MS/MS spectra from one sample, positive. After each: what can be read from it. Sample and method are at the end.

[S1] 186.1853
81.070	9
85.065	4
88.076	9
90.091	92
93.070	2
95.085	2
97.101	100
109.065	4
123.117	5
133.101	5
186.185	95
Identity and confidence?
Likely formula C11H23NO ([M+H]+, ion C11H24NO+). Observed at 166 s.
Annotated peaks: 81.070 C6H9+; 85.065 C5H9O+; 88.076 C4H10NO+ loss of C7H14; 90.091 C4H12NO+ loss of C7H12; 97.101 C7H13+ loss of C4H11NO; 123.117 C9H15+ loss of C2H9NO; 186.185 precursor

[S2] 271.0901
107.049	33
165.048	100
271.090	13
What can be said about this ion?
Likely formula C15H14N2OS ([M+H]+, ion C15H15N2OS+). Observed at 168 s.
Annotated peaks: 107.049 C7H7O+; 165.048 C8H9N2S+; 271.090 precursor

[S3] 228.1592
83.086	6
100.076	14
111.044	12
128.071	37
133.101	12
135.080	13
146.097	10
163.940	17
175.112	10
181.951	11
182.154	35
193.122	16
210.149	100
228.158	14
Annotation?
Likely formula C12H21NO3 ([M+H]+, ion C12H22NO3+). Observed at 169 s.
Possible structures for C12H21NO3 [M+H]+ (probability): 10% 6-(cyclohexylamino)-6-oxohexanoic acid, O=C(O)CCCCC(=O)NC1CCCCC1; 90% none of these
Annotated peaks: 83.086 C6H11+; 100.076 C5H10NO+; 111.044 C6H7O2+; 128.071 C6H10NO2+; 133.101 C10H13+ loss of C2H9NO3; 135.080 C9H11O+ loss of C3H11NO2; 146.097 C10H12N+ loss of C2H10O3; 175.112 C12H15O+ loss of 2 H2O + NH3; 182.154 C11H20NO+ loss of CH2O2; 193.122 C12H17O2+ loss of H2O + NH3; 210.149 C12H20NO2+ loss of H2O; 228.158 precursor

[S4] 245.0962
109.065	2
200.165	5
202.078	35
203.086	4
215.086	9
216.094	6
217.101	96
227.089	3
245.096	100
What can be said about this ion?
Composition C18H13O+; not identified further. Observed at 169 s.
Annotated peaks: 202.078 C16H10+•; 215.086 C17H11+ loss of CH2O; 217.101 C17H13+ loss of CO; 245.096 precursor

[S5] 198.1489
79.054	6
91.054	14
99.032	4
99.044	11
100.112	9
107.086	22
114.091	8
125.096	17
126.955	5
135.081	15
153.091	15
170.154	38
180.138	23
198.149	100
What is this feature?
Composition C11H20NO2+; not identified further. Observed at 170 s.
Annotated peaks: 79.054 C6H7+; 91.054 C7H7+; 99.044 C5H7O2+ loss of C6H13N; 100.112 C6H14N+ loss of C5H6O2; 107.086 C8H11+ loss of C3H9NO2; 114.091 C6H12NO+ loss of C5H8O; 125.096 C8H13O+ loss of C3H7NO; 135.081 C9H11O+ loss of C2H9NO; 153.091 C9H13O2+ loss of C2H7N; 170.154 C10H20NO+ loss of CO; 180.138 C11H18NO+ loss of H2O; 198.149 precursor

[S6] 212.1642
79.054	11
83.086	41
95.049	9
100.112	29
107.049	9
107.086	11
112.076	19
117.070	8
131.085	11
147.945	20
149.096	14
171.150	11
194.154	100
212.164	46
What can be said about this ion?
Composition C12H22NO2+; not identified further. Observed at 170 s.
Annotated peaks: 79.054 C6H7+; 83.086 C6H11+; 95.049 C6H7O+; 100.112 C6H14N+; 107.049 C7H7O+; 107.086 C8H11+; 112.076 C6H10NO+; 117.070 C9H9+ loss of C3H13NO2; 131.085 C10H11+ loss of C2H11NO2; 149.096 C10H13O+ loss of C2H9NO; 194.154 C12H20NO+ loss of H2O; 212.164 precursor

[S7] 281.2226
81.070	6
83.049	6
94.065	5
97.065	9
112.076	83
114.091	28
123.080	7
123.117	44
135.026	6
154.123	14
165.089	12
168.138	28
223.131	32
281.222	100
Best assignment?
Composition C16H29N2O2+; not identified further. Observed at 171 s.
Annotated peaks: 81.070 C6H9+; 83.049 C5H7O+; 94.065 C6H8N+; 97.065 C6H9O+; 112.076 C6H10NO+; 114.091 C6H12NO+; 123.117 C9H15+; 154.123 C9H16NO+; 168.138 C10H18NO+; 281.222 precursor

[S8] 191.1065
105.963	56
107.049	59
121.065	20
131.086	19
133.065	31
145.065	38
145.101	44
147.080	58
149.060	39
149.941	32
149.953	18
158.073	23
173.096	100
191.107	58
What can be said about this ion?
Composition C12H15O2+; not identified further. Observed at 171 s.
Annotated peaks: 107.049 C7H7O+ loss of C5H8O; 121.065 C8H9O+ loss of C4H6O; 131.086 C10H11+ loss of C2H4O2; 133.065 C9H9O+ loss of C3H6O; 145.065 C10H9O+ loss of C2H6O; 145.101 C11H13+ loss of CH2O2; 147.080 C10H11O+ loss of C2H4O; 149.060 C9H9O2+ loss of C3H6; 158.073 C11H10O+•; 173.096 C12H13O+ loss of H2O; 191.107 precursor

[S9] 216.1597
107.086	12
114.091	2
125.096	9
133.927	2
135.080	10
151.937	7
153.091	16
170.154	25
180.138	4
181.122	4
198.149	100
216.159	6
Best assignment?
Likely formula C11H21NO3 ([M+H]+, ion C11H22NO3+). Observed at 172 s.
Possible structures for C11H21NO3 [M+H]+ (probability): 19% CN(C)C(=O)CCCCCCCC(=O)O (in silico); 81% none of these
Annotated peaks: 107.086 C8H11+; 125.096 C8H13O+ loss of C3H9NO2; 135.080 C9H11O+ loss of C2H11NO2; 153.091 C9H13O2+ loss of C2H9NO; 170.154 C10H20NO+ loss of CH2O2; 181.122 C11H17O2+ loss of H2O + NH3; 198.149 C11H20NO2+ loss of H2O; 216.159 precursor

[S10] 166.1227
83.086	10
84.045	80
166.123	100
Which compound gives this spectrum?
Composition C10H16NO+; not identified further. Observed at 173 s.
Annotated peaks: 83.086 C6H11+ loss of C4H5NO; 84.045 C4H6NO+ loss of C6H10; 166.123 precursor

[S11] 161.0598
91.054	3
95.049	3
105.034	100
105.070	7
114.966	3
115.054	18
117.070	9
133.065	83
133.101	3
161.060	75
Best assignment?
Composition C10H9O2+; not identified further. Observed at 175 s.
Annotated peaks: 105.034 C7H5O+ loss of C3H4O; 105.070 C8H9+ loss of C2O2; 115.054 C9H7+ loss of CH2O2; 117.070 C9H9+ loss of CO2; 133.065 C9H9O+ loss of CO; 161.060 precursor

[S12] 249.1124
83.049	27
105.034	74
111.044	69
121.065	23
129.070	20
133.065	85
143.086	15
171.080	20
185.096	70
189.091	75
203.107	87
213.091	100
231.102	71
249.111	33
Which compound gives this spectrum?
Likely formula C14H16O4 ([M+H]+, ion C14H17O4+). Observed at 175 s.
Annotated peaks: 83.049 C5H7O+; 105.034 C7H5O+; 111.044 C6H7O2+; 121.065 C8H9O+; 129.070 C10H9+; 133.065 C9H9O+; 143.086 C11H11+; 171.080 C12H11O+ loss of C2H6O3; 185.096 C13H13O+ loss of CH2O2 + H2O; 189.091 C12H13O2+ loss of C2H4O2; 203.107 C13H15O2+ loss of CH2O2; 213.091 C14H13O2+ loss of 2 H2O; 231.102 C14H15O3+ loss of H2O; 249.111 precursor

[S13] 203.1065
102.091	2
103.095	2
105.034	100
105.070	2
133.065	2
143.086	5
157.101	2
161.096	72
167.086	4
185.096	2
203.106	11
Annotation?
Composition C13H15O2+; not identified further. Observed at 177 s.
Annotated peaks: 105.034 C7H5O+ loss of C6H10O; 143.086 C11H11+ loss of C2H4O2; 161.096 C11H13O+ loss of C2H2O; 203.106 precursor

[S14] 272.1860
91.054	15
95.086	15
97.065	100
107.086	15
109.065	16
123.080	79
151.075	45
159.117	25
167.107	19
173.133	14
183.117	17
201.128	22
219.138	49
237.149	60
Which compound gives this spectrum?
Best ion formula, uncertain: C14H26NO4+. Observed at 178 s.
Annotated peaks: 91.054 C7H7+; 95.086 C7H11+; 97.065 C6H9O+; 107.086 C8H11+; 109.065 C7H9O+; 159.117 C12H15+; 167.107 C10H15O2+; 173.133 C13H17+ loss of CH9NO4; 183.117 C14H15+ loss of H11NO4; 201.128 C14H17O+ loss of H9NO3; 219.138 C14H19O2+ loss of 2 H2O + NH3; 237.149 C14H21O3+ loss of H2O + NH3

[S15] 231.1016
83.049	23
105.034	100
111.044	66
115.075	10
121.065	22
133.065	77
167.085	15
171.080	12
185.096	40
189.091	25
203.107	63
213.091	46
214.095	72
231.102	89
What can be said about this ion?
Composition C14H15O3+; not identified further. Observed at 179 s.
Annotated peaks: 83.049 C5H7O+; 105.034 C7H5O+; 111.044 C6H7O2+; 115.075 C6H11O2+; 121.065 C8H9O+; 133.065 C9H9O+ loss of C5H6O2; 167.085 C13H11+ loss of CH2O2 + H2O; 171.080 C12H11O+ loss of C2H4O2; 185.096 C13H13O+ loss of CH2O2; 189.091 C12H13O2+ loss of C2H2O; 203.107 C13H15O2+ loss of CO; 213.091 C14H13O2+ loss of H2O; 231.102 precursor

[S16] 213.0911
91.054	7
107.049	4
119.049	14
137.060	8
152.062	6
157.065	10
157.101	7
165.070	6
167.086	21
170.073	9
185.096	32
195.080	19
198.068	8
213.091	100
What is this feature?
Composition C14H13O2+; not identified further. Observed at 179 s.
Annotated peaks: 91.054 C7H7+; 107.049 C7H7O+; 119.049 C8H7O+ loss of C6H6O; 137.060 C8H9O2+ loss of C6H4; 152.062 C12H8+•; 157.065 C11H9O+ loss of C3H4O; 157.101 C12H13+ loss of C2O2; 165.070 C13H9+ loss of CH4O2; 167.086 C13H11+ loss of CH2O2; 170.073 C12H10O+•; 185.096 C13H13O+ loss of CO; 195.080 C14H11O+ loss of H2O; 198.068 C13H10O2+•; 213.091 precursor

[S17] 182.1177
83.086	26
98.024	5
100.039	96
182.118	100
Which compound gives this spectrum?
Composition C10H16NO2+; not identified further. Observed at 182 s.
Annotated peaks: 83.086 C6H11+ loss of C4H5NO2; 98.024 C4H4NO2+ loss of C6H12; 100.039 C4H6NO2+ loss of C6H10; 182.118 precursor

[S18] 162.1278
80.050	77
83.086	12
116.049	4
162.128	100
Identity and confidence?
Composition C11H16N+; not identified further. Likely class: Pyridines and derivatives. Observed at 183 s.
Possible structures for C11H16N [M]+ (probability): 8% 1-cyclohexylpyridin-1-ium, c1cc[n+](C2CCCCC2)cc1; 6% 1-hex-2-enylpyridin-1-ium, CCCC=CC[n+]1ccccc1; 86% none of these
Annotated peaks: 80.050 C5H6N+ loss of C6H10; 83.086 C6H11+ loss of C5H5N; 162.128 precursor

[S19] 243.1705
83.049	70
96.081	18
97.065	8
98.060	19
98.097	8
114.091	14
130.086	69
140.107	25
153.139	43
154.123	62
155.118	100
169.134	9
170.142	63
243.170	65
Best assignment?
Composition C12H23N2O3+; not identified further. Observed at 183 s.
Annotated peaks: 83.049 C5H7O+; 96.081 C6H10N+; 97.065 C6H9O+; 98.060 C5H8NO+; 98.097 C6H12N+; 114.091 C6H12NO+; 130.086 C6H12NO2+; 140.107 C8H14NO+; 153.139 C9H17N2+ loss of C3H6O3; 154.123 C9H16NO+ loss of C3H7NO2; 155.118 C8H15N2O+ loss of C4H8O2; 169.134 C9H17N2O+ loss of C3H6O2; 243.170 precursor

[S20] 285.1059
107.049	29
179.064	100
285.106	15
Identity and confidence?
Likely formula C16H16N2OS ([M+H]+, ion C16H17N2OS+). Observed at 184 s.
Annotated peaks: 107.049 C7H7O+; 179.064 C9H11N2S+; 285.106 precursor

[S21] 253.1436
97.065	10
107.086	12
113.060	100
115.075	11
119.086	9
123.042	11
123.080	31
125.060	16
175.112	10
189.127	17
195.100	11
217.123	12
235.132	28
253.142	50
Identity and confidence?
Unassigned. Observed at 184 s.

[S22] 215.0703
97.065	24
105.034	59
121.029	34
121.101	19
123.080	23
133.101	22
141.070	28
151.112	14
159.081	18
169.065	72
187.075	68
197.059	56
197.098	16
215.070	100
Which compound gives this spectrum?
Composition C13H11O3+; not identified further. Observed at 184 s.
Annotated peaks: 105.034 C7H5O+; 121.029 C7H5O2+ loss of C6H6O; 141.070 C11H9+ loss of C2H2O3; 159.081 C11H11O+ loss of C2O2; 169.065 C12H9O+ loss of CH2O2; 187.075 C12H11O2+ loss of CO; 197.059 C13H9O2+ loss of H2O; 215.070 precursor

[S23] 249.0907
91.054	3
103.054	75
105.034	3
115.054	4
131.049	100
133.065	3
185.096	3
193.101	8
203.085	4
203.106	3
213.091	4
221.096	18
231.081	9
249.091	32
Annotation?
Composition C17H13O2+; not identified further. Observed at 185 s.
Annotated peaks: 103.054 C8H7+; 131.049 C9H7O+; 193.101 C15H13+ loss of C2O2; 221.096 C16H13O+ loss of CO; 231.081 C17H11O+ loss of H2O; 249.091 precursor

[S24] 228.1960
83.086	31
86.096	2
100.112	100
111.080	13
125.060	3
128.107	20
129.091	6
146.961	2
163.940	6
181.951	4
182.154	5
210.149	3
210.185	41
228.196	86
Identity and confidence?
Likely formula C13H25NO2 ([M+H]+, ion C13H26NO2+). Observed at 187 s.
Annotated peaks: 83.086 C6H11+; 100.112 C6H14N+; 111.080 C7H11O+; 128.107 C7H14NO+; 129.091 C7H13O2+ loss of C6H13N; 182.154 C11H20NO+ loss of C2H6O; 210.185 C13H24NO+ loss of H2O; 228.196 precursor

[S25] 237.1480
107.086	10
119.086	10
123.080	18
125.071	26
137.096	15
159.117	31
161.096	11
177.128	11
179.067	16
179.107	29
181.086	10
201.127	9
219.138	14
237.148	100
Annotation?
Composition C14H21O3+; not identified further. Observed at 187 s.
Possible structures for C14H20O3 [M+H]+ (probability): 10% CC(=O)C=C(C)C12OOC(C=C1C)CC2(C)C; 90% none of these
Annotated peaks: 107.086 C8H11+; 119.086 C9H11+; 137.096 C9H13O+; 159.117 C12H15+ loss of C2H6O3; 161.096 C11H13O+ loss of C3H8O2; 177.128 C12H17O+ loss of C2H4O2; 179.107 C11H15O2+ loss of C3H6O; 181.086 C10H13O3+ loss of C4H8; 201.127 C14H17O+ loss of 2 H2O; 219.138 C14H19O2+ loss of H2O; 237.148 precursor

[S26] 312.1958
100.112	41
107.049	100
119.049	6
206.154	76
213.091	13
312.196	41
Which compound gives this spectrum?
Likely formula C20H25NO2 ([M+H]+, ion C20H26NO2+). Observed at 188 s.
Annotated peaks: 100.112 C6H14N+; 107.049 C7H7O+; 119.049 C8H7O+; 206.154 C13H20NO+; 213.091 C14H13O2+ loss of C6H13N; 312.196 precursor

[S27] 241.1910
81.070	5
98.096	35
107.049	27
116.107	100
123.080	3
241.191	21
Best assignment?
Likely formula C13H24N2O2 ([M+H]+, ion C13H25N2O2+). Likely class: Organooxygen compounds. Observed at 189 s.
Possible structures for C13H24N2O2 [M+H]+ (probability): 7% 1-cyclohexyl-3-(3-hydroxycyclohexyl)urea, O=C(NC1CCCCC1)NC1CCCC(O)C1 (in silico); 3% 1-cyclohexyl-3-[(2-hydroxycyclopentyl)methyl]urea, O=C(NCC1CCCC1O)NC1CCCCC1; 90% none of these
Annotated peaks: 81.070 C6H9+; 98.096 C6H12N+; 107.049 C7H7O+; 116.107 C6H14NO+; 241.191 precursor

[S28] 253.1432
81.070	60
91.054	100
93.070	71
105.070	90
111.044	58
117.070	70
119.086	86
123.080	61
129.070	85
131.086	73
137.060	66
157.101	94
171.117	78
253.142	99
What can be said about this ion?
Unknown. Observed at 190 s.

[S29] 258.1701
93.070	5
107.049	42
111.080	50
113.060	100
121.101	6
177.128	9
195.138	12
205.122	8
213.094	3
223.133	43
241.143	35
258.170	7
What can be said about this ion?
Composition C13H24NO4+; not identified further. Likely class: Lactones. Observed at 190 s.
Annotated peaks: 93.070 C7H9+; 107.049 C7H7O+; 111.080 C7H11O+; 113.060 C6H9O2+; 121.101 C9H13+; 177.128 C12H17O+ loss of CH7NO3; 195.138 C12H19O2+ loss of CH5NO2; 205.122 C13H17O2+ loss of 2 H2O + NH3; 223.133 C13H19O3+ loss of H2O + NH3; 241.143 C13H21O4+ loss of NH3; 258.170 precursor

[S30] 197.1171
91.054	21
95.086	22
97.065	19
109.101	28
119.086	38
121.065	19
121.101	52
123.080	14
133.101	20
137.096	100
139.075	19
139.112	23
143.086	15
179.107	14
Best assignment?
Composition C11H17O3+; not identified further. Observed at 190 s.
Annotated peaks: 91.054 C7H7+; 95.086 C7H11+; 97.065 C6H9O+; 109.101 C8H13+ loss of C3H4O3; 119.086 C9H11+ loss of C2H6O3; 121.065 C8H9O+ loss of C3H8O2; 121.101 C9H13+ loss of C2H4O3; 133.101 C10H13+ loss of CH2O2 + H2O; 137.096 C9H13O+ loss of C2H4O2; 139.075 C8H11O2+ loss of C3H6O; 139.112 C9H15O+ loss of C2H2O2; 143.086 C11H11+ loss of 3 H2O; 179.107 C11H15O2+ loss of H2O

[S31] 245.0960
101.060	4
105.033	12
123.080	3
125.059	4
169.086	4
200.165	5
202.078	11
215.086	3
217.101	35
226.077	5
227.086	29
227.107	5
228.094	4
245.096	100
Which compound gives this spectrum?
Likely formula C18H12O ([M+H]+, ion C18H13O+). Observed at 191 s.
Annotated peaks: 105.033 C7H5O+; 202.078 C16H10+•; 215.086 C17H11+ loss of CH2O; 217.101 C17H13+ loss of CO; 226.077 C18H10+•; 227.086 C18H11+ loss of H2O; 228.094 C18H12+•; 245.096 precursor

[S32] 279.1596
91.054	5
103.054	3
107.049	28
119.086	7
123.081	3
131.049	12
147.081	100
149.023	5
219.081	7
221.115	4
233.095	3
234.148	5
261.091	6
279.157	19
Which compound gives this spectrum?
Composition C16H23O4+; not identified further. Observed at 194 s.
Annotated peaks: 91.054 C7H7+; 107.049 C7H7O+; 119.086 C9H11+; 131.049 C9H7O+; 147.081 C10H11O+; 149.023 C8H5O3+; 279.157 precursor

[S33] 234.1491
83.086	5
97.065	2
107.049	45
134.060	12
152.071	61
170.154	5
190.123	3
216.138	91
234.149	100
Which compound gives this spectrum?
Composition C14H20NO2+; not identified further. Observed at 195 s.
Annotated peaks: 83.086 C6H11+; 107.049 C7H7O+; 134.060 C8H8NO+; 152.071 C8H10NO2+ loss of C6H10; 216.138 C14H18NO+ loss of H2O; 234.149 precursor

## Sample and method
Sample origin: Marinobacter
Mass spectrometer: Q Exactive
Study design: Small molecules were examined in the inhibitory zone of Marinobacter cultures. Cultures appear to be grown with and without 3 mM iron, with A and B series replicates, and compared by LC-MS/MS.
Preparation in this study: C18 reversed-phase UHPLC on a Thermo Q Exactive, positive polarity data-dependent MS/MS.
Sample: treatment: iron 3 mM
Project: Bacterial inhibitory zone exp 20190118
